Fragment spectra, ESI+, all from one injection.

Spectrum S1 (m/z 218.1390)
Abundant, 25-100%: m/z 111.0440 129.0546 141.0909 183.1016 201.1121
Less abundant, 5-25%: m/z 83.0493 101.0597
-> Assigned ions: 201.1121 C10H17O4+, 141.0909 C8H13O2+, 129.0546 C6H9O3+. Composition C10H20NO4+; not identified further. Estimated probability 1.00. It comes off at 7.0 min.

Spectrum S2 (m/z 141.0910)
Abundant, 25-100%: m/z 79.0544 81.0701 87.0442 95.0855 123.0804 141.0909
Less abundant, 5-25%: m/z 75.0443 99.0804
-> Composition C8H13O2+; not identified further. Estimated probability 1.00. It comes off at 7.0 min.

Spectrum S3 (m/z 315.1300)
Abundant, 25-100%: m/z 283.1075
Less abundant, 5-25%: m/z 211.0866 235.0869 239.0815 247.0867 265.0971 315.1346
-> Unknown. It comes off at 7.0 min.

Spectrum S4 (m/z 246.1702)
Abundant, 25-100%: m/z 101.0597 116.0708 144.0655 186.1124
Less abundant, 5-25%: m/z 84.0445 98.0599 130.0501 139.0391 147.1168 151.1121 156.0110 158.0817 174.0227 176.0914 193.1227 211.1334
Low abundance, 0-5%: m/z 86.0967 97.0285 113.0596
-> Composition C12H24NO4+; not identified further. Estimated probability 1.00. It comes off at 6.9 min.

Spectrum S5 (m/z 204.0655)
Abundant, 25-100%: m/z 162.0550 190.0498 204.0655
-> Likely formula C11H9NO3 ([M+H]+, ion C11H10NO3+). Estimated probability 0.98. It comes off at 6.9 min.
Chance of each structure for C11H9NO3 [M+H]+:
- methyl 4-oxo-1H-quinoline-2-carboxylate, COC(=O)c1cc(=O)c2ccccc2[nH]1, p=0.25
- other, p=0.75

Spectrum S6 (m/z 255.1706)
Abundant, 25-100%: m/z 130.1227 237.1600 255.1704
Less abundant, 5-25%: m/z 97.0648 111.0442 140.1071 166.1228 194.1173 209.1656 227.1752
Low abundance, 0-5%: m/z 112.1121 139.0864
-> Assigned ions: 237.1600 C13H21N2O2+, 209.1656 C12H21N2O+, 166.1228 C10H16NO+, 140.1071 C8H14NO+, 130.1227 C7H16NO+, 97.0648 C6H9O+. Likely formula C13H22N2O3 ([M+H]+, ion C13H23N2O3+). Estimated probability 0.76. It comes off at 7.1 min.

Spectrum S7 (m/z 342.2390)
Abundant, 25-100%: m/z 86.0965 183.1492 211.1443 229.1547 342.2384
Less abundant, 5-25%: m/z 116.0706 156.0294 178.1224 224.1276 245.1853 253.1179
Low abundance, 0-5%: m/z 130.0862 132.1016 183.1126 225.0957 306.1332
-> diprotin A, CCC(C)C(N)C(=O)N1CCCC1C(=O)NC(C(=O)O)C(C)CC or a close isomer (C17H31N3O4, [M+H]+). Class: Carboxylic acids and derivatives. Estimated probability 0.95. It comes off at 6.9 min.
Chance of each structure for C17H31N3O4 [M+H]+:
- diprotin A, CCC(C)C(N)C(=O)N1CCCC1C(=O)NC(C(=O)O)C(C)CC, p=0.19
- Leu-Pro-Ile, CCC(C)C(NC(=O)C1CCCN1C(=O)C(N)CC(C)C)C(=O)O, p=0.07
- Ile-Pro-Leu, CCC(C)C(N)C(=O)N1CCCC1C(=O)NC(CC(C)C)C(=O)O, p=0.06
- Leu-Pro-Leu, CC(C)CC(N)C(=O)N1CCCC1C(=O)NC(CC(C)C)C(=O)O, p=0.05
- other, p=0.63

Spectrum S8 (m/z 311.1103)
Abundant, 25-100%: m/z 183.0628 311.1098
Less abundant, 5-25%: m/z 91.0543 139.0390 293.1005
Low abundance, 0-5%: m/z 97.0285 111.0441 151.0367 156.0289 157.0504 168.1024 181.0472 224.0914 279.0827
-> Likely formula C13H20O7 ([M+Na]+, ion C13H20NaO7+). This ion alone may not settle the call. Estimated probability 0.92. It comes off at 7.1 min.

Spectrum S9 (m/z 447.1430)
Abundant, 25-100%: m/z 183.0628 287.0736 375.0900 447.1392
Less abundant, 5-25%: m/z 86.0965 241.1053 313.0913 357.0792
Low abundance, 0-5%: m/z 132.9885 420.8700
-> No annotation. It comes off at 6.9 min.

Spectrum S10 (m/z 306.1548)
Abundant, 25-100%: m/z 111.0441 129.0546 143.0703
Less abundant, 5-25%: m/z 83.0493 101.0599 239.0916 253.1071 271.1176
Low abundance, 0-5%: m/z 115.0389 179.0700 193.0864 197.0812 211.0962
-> Likely formula C13H20O7 ([M+NH4]+, ion C13H24NO7+). Estimated probability 0.99. It comes off at 7.2 min.

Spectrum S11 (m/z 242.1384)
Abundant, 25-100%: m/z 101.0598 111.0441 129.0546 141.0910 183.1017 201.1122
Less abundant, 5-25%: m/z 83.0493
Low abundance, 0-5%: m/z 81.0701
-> Main product ions: 201.1122 C10H17O4+, 141.0910 C8H13O2+, 129.0546 C6H9O3+, 111.0441 C6H7O2+. Ion formula probably C12H20NO4+. Estimated probability 0.68. It comes off at 7.0 min.

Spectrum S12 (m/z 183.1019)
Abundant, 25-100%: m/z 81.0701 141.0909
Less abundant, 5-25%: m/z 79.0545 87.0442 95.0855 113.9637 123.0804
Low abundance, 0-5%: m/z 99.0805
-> Composition C10H15O3+; not identified further. Estimated probability 0.98. It comes off at 6.9 min.

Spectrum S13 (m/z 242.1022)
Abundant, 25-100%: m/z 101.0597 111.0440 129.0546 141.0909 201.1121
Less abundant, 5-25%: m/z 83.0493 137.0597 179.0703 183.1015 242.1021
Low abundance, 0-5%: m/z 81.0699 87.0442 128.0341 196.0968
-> Composition C11H16NO5+; not identified further. Estimated probability 0.99. It comes off at 6.9 min.

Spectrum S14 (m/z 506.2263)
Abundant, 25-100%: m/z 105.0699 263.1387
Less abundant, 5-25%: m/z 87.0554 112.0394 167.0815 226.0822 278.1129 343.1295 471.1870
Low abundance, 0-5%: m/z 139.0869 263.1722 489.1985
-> Peaks explained: 343.1295 C18H19N2O5+, 263.1387 C14H19N2O3+, 112.0394 C5H6NO2+, 105.0699 C8H9+. Likely formula C23H31N5O8 ([M+H]+, ion C23H32N5O8+). Estimated probability 0.91. It comes off at 7.1 min.
Chance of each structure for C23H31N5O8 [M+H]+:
- CC(=O)NC(CO)C(=O)NC(CC(N)=O)C(=O)N1CCCC1C(=O)NC(Cc1ccccc1)C(=O)O (in silico), p=0.16
- other, p=0.84

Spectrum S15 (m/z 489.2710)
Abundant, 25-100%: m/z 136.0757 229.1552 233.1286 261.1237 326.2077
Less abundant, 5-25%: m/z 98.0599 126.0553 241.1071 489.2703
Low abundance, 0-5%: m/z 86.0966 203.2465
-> Likely formula C25H36N4O6 ([M+H]+, ion C25H37N4O6+). Class: Polypeptides. Estimated probability 0.92. It comes off at 7.1 min.
Chance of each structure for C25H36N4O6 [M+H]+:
- CCC(C)C(NC(=O)C1CCCN1C(=O)C1CCCN1C(=O)C(N)Cc1ccc(O)cc1)C(=O)O (in silico), p=0.06
- CC(C)CC(NC(=O)C1CCCN1C(=O)C1CCCN1C(=O)C(N)Cc1ccc(O)cc1)C(=O)O (in silico), p=0.04
- other, p=0.90

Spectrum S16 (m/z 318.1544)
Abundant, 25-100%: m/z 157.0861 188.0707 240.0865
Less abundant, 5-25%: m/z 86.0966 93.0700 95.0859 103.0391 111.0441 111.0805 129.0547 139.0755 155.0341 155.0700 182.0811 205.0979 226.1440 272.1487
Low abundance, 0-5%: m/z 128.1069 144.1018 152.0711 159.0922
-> Likely formula C14H23NO7 ([M+H]+, ion C14H24NO7+). Estimated probability 0.88. It comes off at 7.1 min.

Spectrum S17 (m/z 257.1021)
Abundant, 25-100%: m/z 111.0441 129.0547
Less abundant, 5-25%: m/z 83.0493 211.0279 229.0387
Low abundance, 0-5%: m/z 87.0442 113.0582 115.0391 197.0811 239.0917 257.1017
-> Fragments: 129.0547 C6H9O3+, 111.0441 C6H7O2+, 83.0493 C5H7O+. Composition C12H17O6+; not identified further. Estimated probability 0.99. It comes off at 7.0 min.

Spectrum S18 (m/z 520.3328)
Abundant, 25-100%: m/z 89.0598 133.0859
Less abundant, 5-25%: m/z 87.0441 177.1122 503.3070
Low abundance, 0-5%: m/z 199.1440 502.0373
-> C22H46O12, seen as [M+NH4]+. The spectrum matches undecaethylene glycol, C(O)COCCOCCOCCOCCOCCOCCOCCOCCOCCOCCO (MSI level 2). It comes off at 7.1 min.

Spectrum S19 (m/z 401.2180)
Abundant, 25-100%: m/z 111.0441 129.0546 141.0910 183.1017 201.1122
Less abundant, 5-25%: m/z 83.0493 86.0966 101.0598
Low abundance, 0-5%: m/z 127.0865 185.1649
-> Assigned ions: 141.0910 C8H13O2+, 129.0546 C6H9O3+. Composition C20H33O8+; not identified further. Class: Carboxylic acids and derivatives. Estimated probability 1.00. It comes off at 6.9 min.

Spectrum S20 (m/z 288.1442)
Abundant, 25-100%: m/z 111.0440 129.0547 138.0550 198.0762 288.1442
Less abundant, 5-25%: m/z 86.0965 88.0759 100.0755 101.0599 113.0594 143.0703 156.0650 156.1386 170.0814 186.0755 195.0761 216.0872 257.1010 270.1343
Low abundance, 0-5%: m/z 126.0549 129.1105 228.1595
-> Likely formula C13H21NO6 ([M+H]+, ion C13H22NO6+). Estimated probability 0.76. It comes off at 7.0 min.

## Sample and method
Sample origin: Serratia plymuthica
Instrument: Q-Exactive
Preparation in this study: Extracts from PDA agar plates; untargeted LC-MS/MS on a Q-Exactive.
Medium: PDA agar
Treatment: monoculture
Dataset: Fusarium - Serratia Interaction
